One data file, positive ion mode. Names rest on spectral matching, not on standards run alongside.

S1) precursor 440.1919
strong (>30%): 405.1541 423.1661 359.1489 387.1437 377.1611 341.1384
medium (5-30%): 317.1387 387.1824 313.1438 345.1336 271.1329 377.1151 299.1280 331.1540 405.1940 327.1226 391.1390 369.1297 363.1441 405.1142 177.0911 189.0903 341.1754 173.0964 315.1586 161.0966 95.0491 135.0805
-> Ion C21H30NO9+, likely [M+NH4]+ of C21H26O9; structure open. Confidence 0.94. RT = 313 s.
Peak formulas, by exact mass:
- 95.0491 = C6H7O+
- 135.0805 = C9H11O+
- 161.0966 = C11H13O+
- 173.0964 = C12H13O+
- 177.0911 = C11H13O2+
- 189.0903 = C12H13O2+
- 271.1329 = C17H19O3+ (loss of C4H11NO6)
- 299.1280 = C18H19O4+ (loss of C3H11NO5)
- 313.1438 = C19H21O4+ (loss of C2H9NO5)
- 315.1586 = C19H23O4+ (loss of C2H7NO5)
- 317.1387 = C18H21O5+ (loss of C3H9NO4)
- 327.1226 = C19H19O5+ (loss of C2H11NO4)
- 331.1540 = C19H23O5+ (loss of C2H7NO4)
- 341.1384 = C20H21O5+ (loss of CH9NO4)
- 345.1336 = C19H21O6+ (loss of C2H9NO3)
- 359.1489 = C20H23O6+ (loss of CH7NO3)
- 363.1441 = C19H23O7+ (loss of C2H7NO2)
- 387.1437 = C21H23O7+ (loss of 2 H2O + NH3)
- 391.1390 = C20H23O8+ (loss of CH7NO)
- 405.1541 = C21H25O8+ (loss of H2O + NH3)
- 423.1661 = C21H27O9+ (loss of NH3)

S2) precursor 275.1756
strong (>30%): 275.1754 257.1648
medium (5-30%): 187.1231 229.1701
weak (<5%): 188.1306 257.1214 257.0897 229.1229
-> Ion C16H23N2O2+, likely [M+H]+ of C16H22N2O2; structure open. Confidence 0.91. RT = 313 s.
Possible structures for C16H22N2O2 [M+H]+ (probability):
- CC(C)(Cc1nc2ccc(C(C)(C)C)cc2[nH]1)C(=O)O: 30%
- CC(C)c1ccc2c(c1)nc(CC(C)(C)C(=O)O)n2C: 3%
- none of these: 67%
Peak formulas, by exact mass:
- 187.1231 = C12H15N2+ (loss of C4H8O2)
- 229.1701 = C15H21N2+ (loss of CH2O2)
- 257.1648 = C16H21N2O+ (loss of H2O)
- 275.1754 = precursor

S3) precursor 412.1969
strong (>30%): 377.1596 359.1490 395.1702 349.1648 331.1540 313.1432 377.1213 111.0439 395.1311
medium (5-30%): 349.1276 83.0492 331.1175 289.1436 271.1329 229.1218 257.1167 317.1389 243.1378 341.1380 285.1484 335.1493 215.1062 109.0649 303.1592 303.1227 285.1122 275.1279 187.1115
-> Ion C20H30NO8+, likely [M+NH4]+ of C20H26O8; structure open. Confidence 0.93. RT = 314 s.
Peak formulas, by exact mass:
- 83.0492 = C5H7O+
- 109.0649 = C7H9O+
- 111.0439 = C6H7O2+
- 187.1115 = C13H15O+
- 215.1062 = C14H15O2+ (loss of C6H15NO6)
- 229.1218 = C15H17O2+ (loss of C5H13NO6)
- 243.1378 = C16H19O2+ (loss of C4H11NO6)
- 271.1329 = C17H19O3+ (loss of C3H11NO5)
- 275.1279 = C16H19O4+ (loss of C4H11NO4)
- 285.1122 = C17H17O4+ (loss of C3H13NO4)
- 285.1484 = C18H21O3+ (loss of C2H9NO5)
- 289.1436 = C17H21O4+ (loss of C3H9NO4)
- 303.1227 = C17H19O5+ (loss of C3H11NO3)
- 303.1592 = C18H23O4+ (loss of C2H7NO4)
- 313.1432 = C19H21O4+ (loss of CH9NO4)
- 317.1389 = C18H21O5+ (loss of C2H9NO3)
- 331.1175 = C18H19O6+ (loss of C2H11NO2)
- 331.1540 = C19H23O5+ (loss of CH7NO3)
- 335.1493 = C18H23O6+ (loss of C2H7NO2)
- 341.1380 = C20H21O5+ (loss of H9NO3)
- 349.1276 = C18H21O7+ (loss of C2H9NO)
- 349.1648 = C19H25O6+ (loss of CH5NO2)
- 359.1490 = C20H23O6+ (loss of 2 H2O + NH3)
- 377.1596 = C20H25O7+ (loss of H2O + NH3)
- 395.1702 = C20H27O8+ (loss of NH3)

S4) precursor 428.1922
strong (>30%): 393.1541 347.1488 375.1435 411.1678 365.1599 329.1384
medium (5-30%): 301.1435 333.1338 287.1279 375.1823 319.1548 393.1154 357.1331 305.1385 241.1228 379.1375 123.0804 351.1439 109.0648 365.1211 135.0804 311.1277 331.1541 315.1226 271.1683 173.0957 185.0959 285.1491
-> Ion C20H30NO9+, likely [M+NH4]+ of C20H26O9; structure open. Confidence 0.95. RT = 314 s.
Peak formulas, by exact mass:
- 109.0648 = C7H9O+
- 123.0804 = C8H11O+
- 135.0804 = C9H11O+
- 173.0957 = C12H13O+
- 185.0959 = C13H13O+
- 271.1683 = C18H23O2+ (loss of C2H7NO7)
- 285.1491 = C18H21O3+ (loss of C2H9NO6)
- 287.1279 = C17H19O4+ (loss of C3H11NO5)
- 301.1435 = C18H21O4+ (loss of C2H9NO5)
- 305.1385 = C17H21O5+ (loss of C3H9NO4)
- 311.1277 = C19H19O4+ (loss of CH11NO5)
- 315.1226 = C18H19O5+ (loss of C2H11NO4)
- 319.1548 = C18H23O5+ (loss of C2H7NO4)
- 329.1384 = C19H21O5+ (loss of CH9NO4)
- 331.1541 = C19H23O5+ (loss of CH7NO4)
- 333.1338 = C18H21O6+ (loss of C2H9NO3)
- 347.1488 = C19H23O6+ (loss of CH7NO3)
- 351.1439 = C18H23O7+ (loss of C2H7NO2)
- 357.1331 = C20H21O6+ (loss of H9NO3)
- 365.1599 = C19H25O7+ (loss of CH5NO2)
- 375.1435 = C20H23O7+ (loss of 2 H2O + NH3)
- 379.1375 = C19H23O8+ (loss of CH7NO)
- 393.1541 = C20H25O8+ (loss of H2O + NH3)

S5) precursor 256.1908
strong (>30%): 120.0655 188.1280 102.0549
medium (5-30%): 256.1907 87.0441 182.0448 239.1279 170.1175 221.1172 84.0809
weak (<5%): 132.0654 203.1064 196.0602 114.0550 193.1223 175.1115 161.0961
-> Composition C14H26NO3+; not identified further. Confidence 0.99. RT = 314 s.
Peak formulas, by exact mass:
- 84.0809 = C5H10N+ (loss of C9H16O3)
- 87.0441 = C4H7O2+ (loss of C10H19NO)
- 102.0549 = C4H8NO2+ (loss of C10H18O)
- 120.0655 = C4H10NO3+ (loss of C10H16)
- 132.0654 = C5H10NO3+ (loss of C9H16)
- 170.1175 = C9H16NO2+ (loss of C5H10O)
- 188.1280 = C9H18NO3+ (loss of C5H8)
- 256.1907 = precursor

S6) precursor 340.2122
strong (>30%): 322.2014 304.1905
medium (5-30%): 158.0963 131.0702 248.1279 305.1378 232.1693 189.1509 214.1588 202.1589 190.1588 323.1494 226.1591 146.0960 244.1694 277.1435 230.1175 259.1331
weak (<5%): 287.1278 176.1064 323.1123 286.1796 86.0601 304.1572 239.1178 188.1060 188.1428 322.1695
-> Ion C18H30NO5+, likely [M+H]+ of C18H29NO5; structure open. Confidence 0.98. RT = 315 s.
Peak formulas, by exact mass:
- 86.0601 = C4H8NO+
- 131.0702 = C6H11O3+
- 146.0960 = C10H12N+ (loss of C8H18O5)
- 158.0963 = C11H12N+ (loss of C7H18O5)
- 176.1064 = C11H14NO+ (loss of C7H16O4)
- 190.1588 = C13H20N+ (loss of C5H10O5)
- 202.1589 = C14H20N+ (loss of C4H10O5)
- 214.1588 = C15H20N+ (loss of C3H10O5)
- 226.1591 = C16H20N+ (loss of C2H10O5)
- 232.1693 = C15H22NO+ (loss of C3H8O4)
- 244.1694 = C16H22NO+ (loss of C2H8O4)
- 259.1331 = C16H19O3+ (loss of C2H11NO2)
- 277.1435 = C16H21O4+ (loss of C2H9NO)
- 286.1796 = C18H24NO2+ (loss of 3 H2O)
- 304.1905 = C18H26NO3+ (loss of 2 H2O)
- 322.2014 = C18H28NO4+ (loss of H2O)

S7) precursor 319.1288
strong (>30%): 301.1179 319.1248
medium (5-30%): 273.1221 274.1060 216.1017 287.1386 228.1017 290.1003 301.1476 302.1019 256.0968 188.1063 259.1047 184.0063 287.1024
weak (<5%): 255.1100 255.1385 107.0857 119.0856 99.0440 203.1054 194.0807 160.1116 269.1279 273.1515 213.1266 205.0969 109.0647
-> Composition C16H19N2O5+; not identified further. Confidence 0.98. RT = 315 s.
Peak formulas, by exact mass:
- 99.0440 = C5H7O2+
- 107.0857 = C8H11+
- 109.0647 = C7H9O+
- 119.0856 = C9H11+
- 160.1116 = C11H14N+ (loss of C5H5NO5)
- 188.1063 = C12H14NO+ (loss of C4H5NO4)
- 194.0807 = C10H12NO3+ (loss of C6H7NO2)
- 205.0969 = C11H13N2O2+ (loss of C5H6O3)
- 213.1266 = C15H17O+ (loss of CH2N2O4)
- 216.1017 = C13H14NO2+ (loss of C3H5NO3)
- 228.1017 = C14H14NO2+ (loss of C2H5NO3)
- 256.0968 = C15H14NO3+ (loss of CH5NO2)
- 287.1024 = C15H15N2O4+ (loss of CH4O)
- 301.1179 = C16H17N2O4+ (loss of H2O)
- 302.1019 = C16H16NO5+ (loss of NH3)

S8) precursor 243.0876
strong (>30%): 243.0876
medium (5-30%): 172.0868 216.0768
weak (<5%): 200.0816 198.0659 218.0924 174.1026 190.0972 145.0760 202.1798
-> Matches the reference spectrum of lumichrome. Formula C12H10N4O2, ion [M+H]+, structure Cc1cc2nc3[nH]c(=O)[nH]c(=O)c3nc2cc1C. Compound class: Organoheterocyclic compounds > Pteridines and derivatives. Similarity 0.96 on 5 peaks. RT = 318 s.
Peak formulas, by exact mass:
- 172.0868 = C10H10N3+ (loss of C2HNO2)
- 198.0659 = C11H8N3O+ (loss of CH3NO)
- 200.0816 = C11H10N3O+ (loss of HNCO)
- 216.0768 = C11H10N3O2+ (loss of HCN)
- 243.0876 = precursor

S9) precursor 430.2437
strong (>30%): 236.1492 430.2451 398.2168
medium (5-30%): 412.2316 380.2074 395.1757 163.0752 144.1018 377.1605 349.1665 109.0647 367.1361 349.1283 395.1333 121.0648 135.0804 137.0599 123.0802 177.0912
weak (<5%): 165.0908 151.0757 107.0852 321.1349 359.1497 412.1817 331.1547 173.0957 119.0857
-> Tentative composition C21H36NO8+. Confidence 0.84. RT = 320 s.
Peak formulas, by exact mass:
- 107.0852 = C8H11+
- 109.0647 = C7H9O+
- 119.0857 = C9H11+
- 121.0648 = C8H9O+
- 123.0802 = C8H11O+
- 135.0804 = C9H11O+
- 137.0599 = C8H9O2+
- 144.1018 = C7H14NO2+
- 151.0757 = C9H11O2+
- 163.0752 = C10H11O2+
- 165.0908 = C10H13O2+
- 173.0957 = C12H13O+
- 177.0912 = C11H13O2+
- 236.1492 = C10H22NO5+ (loss of C11H14O3)
- 331.1547 = C19H23O5+ (loss of C2H13NO3)
- 380.2074 = C20H30NO6+ (loss of CH6O2)
- 398.2168 = C20H32NO7+ (loss of CH4O)
- 412.2316 = C21H34NO7+ (loss of H2O)
- 430.2451 = precursor

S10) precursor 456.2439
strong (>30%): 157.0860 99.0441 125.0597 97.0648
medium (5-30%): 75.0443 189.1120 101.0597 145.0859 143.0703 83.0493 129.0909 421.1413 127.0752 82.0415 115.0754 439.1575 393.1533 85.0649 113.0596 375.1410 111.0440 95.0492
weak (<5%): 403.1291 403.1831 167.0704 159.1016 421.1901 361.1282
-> Ion C19H38NO11+, likely [M+NH4]+ of C19H34O11; structure open. Class: Organooxygen compounds. Confidence 0.94. RT = 321 s.
Peak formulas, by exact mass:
- 75.0443 = C3H7O2+
- 83.0493 = C5H7O+
- 85.0649 = C5H9O+
- 95.0492 = C6H7O+
- 97.0648 = C6H9O+
- 99.0441 = C5H7O2+
- 101.0597 = C5H9O2+
- 111.0440 = C6H7O2+
- 113.0596 = C6H9O2+
- 115.0754 = C6H11O2+
- 125.0597 = C7H9O2+
- 127.0752 = C7H11O2+
- 129.0909 = C7H13O2+
- 143.0703 = C7H11O3+
- 145.0859 = C7H13O3+
- 157.0860 = C8H13O3+
- 167.0704 = C9H11O3+
- 189.1120 = C9H17O4+

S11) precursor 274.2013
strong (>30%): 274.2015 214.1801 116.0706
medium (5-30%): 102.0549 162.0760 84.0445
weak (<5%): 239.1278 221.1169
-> Composition C14H28NO4+; not identified further. Class: Carboxylic acids and derivatives. Confidence 1.00. RT = 322 s.
Peak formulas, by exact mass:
- 84.0445 = C4H6NO+ (loss of C10H22O3)
- 102.0549 = C4H8NO2+ (loss of C10H20O2)
- 116.0706 = C5H10NO2+ (loss of C9H18O2)
- 162.0760 = C6H12NO4+ (loss of C8H16)
- 214.1801 = C12H24NO2+ (loss of C2H4O2)
- 274.2015 = precursor

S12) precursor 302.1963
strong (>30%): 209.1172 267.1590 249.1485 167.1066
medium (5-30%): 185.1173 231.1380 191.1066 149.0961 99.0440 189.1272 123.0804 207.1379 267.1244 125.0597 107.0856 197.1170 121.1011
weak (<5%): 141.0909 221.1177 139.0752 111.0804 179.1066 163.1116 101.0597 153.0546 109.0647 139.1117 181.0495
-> Composition C15H28NO5+; not identified further. Confidence 1.00. RT = 322 s.
Peak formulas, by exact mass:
- 99.0440 = C5H7O2+
- 107.0856 = C8H11+ (loss of C7H17NO5)
- 123.0804 = C8H11O+ (loss of C7H17NO4)
- 125.0597 = C7H9O2+ (loss of C8H19NO3)
- 141.0909 = C8H13O2+ (loss of C7H15NO3)
- 149.0961 = C10H13O+ (loss of C5H15NO4)
- 167.1066 = C10H15O2+ (loss of C5H13NO3)
- 185.1173 = C10H17O3+ (loss of C5H11NO2)
- 189.1272 = C13H17O+ (loss of C2H11NO4)
- 191.1066 = C12H15O2+ (loss of C3H13NO3)
- 197.1170 = C11H17O3+ (loss of C4H11NO2)
- 207.1379 = C13H19O2+ (loss of C2H9NO3)
- 209.1172 = C12H17O3+ (loss of C3H11NO2)
- 221.1177 = C13H17O3+ (loss of C2H11NO2)
- 231.1380 = C15H19O2+ (loss of H9NO3)
- 249.1485 = C15H21O3+ (loss of 2 H2O + NH3)
- 267.1590 = C15H23O4+ (loss of H2O + NH3)

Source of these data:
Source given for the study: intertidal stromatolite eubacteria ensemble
Instrument: Q Exactive
Preparation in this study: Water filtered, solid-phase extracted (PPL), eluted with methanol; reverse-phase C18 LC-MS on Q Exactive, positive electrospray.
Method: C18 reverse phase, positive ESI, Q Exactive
Setting: stromatolite barrage pool
Site: S2
Extract: methanol (100%)
Material: pool water (dissolved organic matter)
Project: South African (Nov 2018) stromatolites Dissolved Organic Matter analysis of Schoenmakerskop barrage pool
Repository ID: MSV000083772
